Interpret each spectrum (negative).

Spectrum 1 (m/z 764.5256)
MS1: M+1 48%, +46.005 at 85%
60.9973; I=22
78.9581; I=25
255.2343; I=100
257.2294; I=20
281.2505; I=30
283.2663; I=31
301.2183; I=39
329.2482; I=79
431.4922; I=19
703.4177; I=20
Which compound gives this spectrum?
C43H75NO8P-; most likely C43H76NO8P as [M-H]-. No structure assigned. Likely class: Glycerophospholipids. It comes off at 611 s.

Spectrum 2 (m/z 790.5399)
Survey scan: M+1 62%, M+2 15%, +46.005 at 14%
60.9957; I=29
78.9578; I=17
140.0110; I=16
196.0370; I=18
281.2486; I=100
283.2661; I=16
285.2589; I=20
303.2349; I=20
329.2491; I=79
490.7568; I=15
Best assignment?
phosphatidylethanolamine; PE 18:1_22:5; C45H78NO8P; [M-H]-. It comes off at 615 s.

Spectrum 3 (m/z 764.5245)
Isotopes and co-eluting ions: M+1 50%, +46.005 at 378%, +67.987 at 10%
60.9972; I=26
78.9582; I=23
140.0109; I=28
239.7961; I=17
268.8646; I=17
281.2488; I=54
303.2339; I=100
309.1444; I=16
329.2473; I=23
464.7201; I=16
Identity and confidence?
[M-H]- of PE 18:1_20:4, C43H76NO8P (rule-based lipid annotation). Double-bond positions are not determined. It comes off at 623 s.

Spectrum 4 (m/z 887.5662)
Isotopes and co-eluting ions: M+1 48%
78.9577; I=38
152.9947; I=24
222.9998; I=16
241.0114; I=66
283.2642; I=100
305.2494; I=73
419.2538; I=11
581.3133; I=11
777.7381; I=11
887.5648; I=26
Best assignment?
Fragments are those of a phosphatidylinositol. Mass fits PI 18:0_20:3, C47H85O13P, as [M-H]-. It comes off at 619 s.

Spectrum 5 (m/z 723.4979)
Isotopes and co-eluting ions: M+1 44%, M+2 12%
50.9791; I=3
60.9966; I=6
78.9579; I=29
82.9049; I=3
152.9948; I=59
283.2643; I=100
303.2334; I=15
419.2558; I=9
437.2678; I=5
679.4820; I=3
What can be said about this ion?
C41H72O8P-; most likely C41H73O8P as [M-H]-. No structure assigned. Likely class: Glycerophospholipids. It comes off at 609 s.

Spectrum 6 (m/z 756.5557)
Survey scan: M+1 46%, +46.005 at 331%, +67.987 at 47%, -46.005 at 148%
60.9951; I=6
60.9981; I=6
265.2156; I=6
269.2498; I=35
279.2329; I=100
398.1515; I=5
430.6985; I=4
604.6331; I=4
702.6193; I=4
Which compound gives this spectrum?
The ion is C42H79NO8P-. Likely class: Glycerophospholipids. It comes off at 618 s.

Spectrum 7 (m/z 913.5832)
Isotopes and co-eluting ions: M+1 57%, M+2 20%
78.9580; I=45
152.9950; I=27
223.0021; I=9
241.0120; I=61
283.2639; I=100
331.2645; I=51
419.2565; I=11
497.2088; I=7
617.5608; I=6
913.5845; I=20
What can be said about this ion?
Lipid: PI 18:0_22:4 (C49H87O13P, [M-H]-). Chain lengths come from the fragments; sn-positions and double-bond positions are open. It comes off at 618 s.

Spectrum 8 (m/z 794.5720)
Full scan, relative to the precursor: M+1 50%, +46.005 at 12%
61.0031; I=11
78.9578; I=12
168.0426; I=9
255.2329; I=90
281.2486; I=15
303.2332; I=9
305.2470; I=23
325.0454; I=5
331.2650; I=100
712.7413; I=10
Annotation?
C45H81NO8P-; most likely C45H82NO8P as [M-H]-. No structure assigned. Likely class: Glycerophospholipids. It comes off at 613 s.
Possible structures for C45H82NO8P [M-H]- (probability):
- PE-NMe2(16:0/22:4(7Z,10Z,13Z,16Z)), CCCCCC=CCC=CCC=CCC=CCCCCCC(=O)OC(COC(=O)CCCCCCCCCCCCCCC)COP(=O)(O)OCCN(C)C (0.17)
- PE-NMe2(22:4(7Z,10Z,13Z,16Z)/16:0), CCCCCC=CCC=CCC=CCC=CCCCCCC(=O)OCC(COP(=O)(O)OCCN(C)C)OC(=O)CCCCCCCCCCCCCCC (0.11)
- PE-NMe2(20:3(8Z,11Z,14Z)/18:1(9Z)), CCCCCC=CCC=CCC=CCCCCCCC(=O)OCC(COP(=O)(O)OCCN(C)C)OC(=O)CCCCCCCC=CCCCCCCCC (0.05)
- other (0.67)

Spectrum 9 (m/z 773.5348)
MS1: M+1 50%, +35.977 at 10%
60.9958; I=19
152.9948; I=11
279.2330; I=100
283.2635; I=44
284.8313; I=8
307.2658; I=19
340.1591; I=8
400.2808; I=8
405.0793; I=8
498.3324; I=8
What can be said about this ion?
C42H78O10P-; most likely C42H79O10P as [M-H]-. No structure assigned. It comes off at 610 s.

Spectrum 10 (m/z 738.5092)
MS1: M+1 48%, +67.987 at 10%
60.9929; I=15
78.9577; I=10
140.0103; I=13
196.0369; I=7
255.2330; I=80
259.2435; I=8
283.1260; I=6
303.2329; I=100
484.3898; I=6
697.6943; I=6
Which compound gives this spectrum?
C41H73NO8P-; most likely C41H74NO8P as [M-H]-. No structure assigned. It comes off at 615 s.

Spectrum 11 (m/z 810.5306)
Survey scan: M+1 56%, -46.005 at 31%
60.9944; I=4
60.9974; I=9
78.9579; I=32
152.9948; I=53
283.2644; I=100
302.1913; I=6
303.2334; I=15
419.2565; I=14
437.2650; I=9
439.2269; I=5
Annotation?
The ion is C44H77NO10P-. Likely class: Glycerophospholipids. It comes off at 618 s.

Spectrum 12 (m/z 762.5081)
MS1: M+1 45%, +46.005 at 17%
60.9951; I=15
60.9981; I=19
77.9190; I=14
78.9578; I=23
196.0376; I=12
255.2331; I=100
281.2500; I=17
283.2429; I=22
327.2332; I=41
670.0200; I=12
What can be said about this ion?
Level 3: PE 16:0_22:6 | C43H74NO8P | [M-H]-. It comes off at 619 s.

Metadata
Organism: Mus musculus
MS platform: Thermo Q Exactive HF-X Orbitrap
Method: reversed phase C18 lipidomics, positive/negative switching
Material: liver
Extract: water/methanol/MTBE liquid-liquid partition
Genotype: p53 K316P mutant
Strain: C57BL/6J
Sample: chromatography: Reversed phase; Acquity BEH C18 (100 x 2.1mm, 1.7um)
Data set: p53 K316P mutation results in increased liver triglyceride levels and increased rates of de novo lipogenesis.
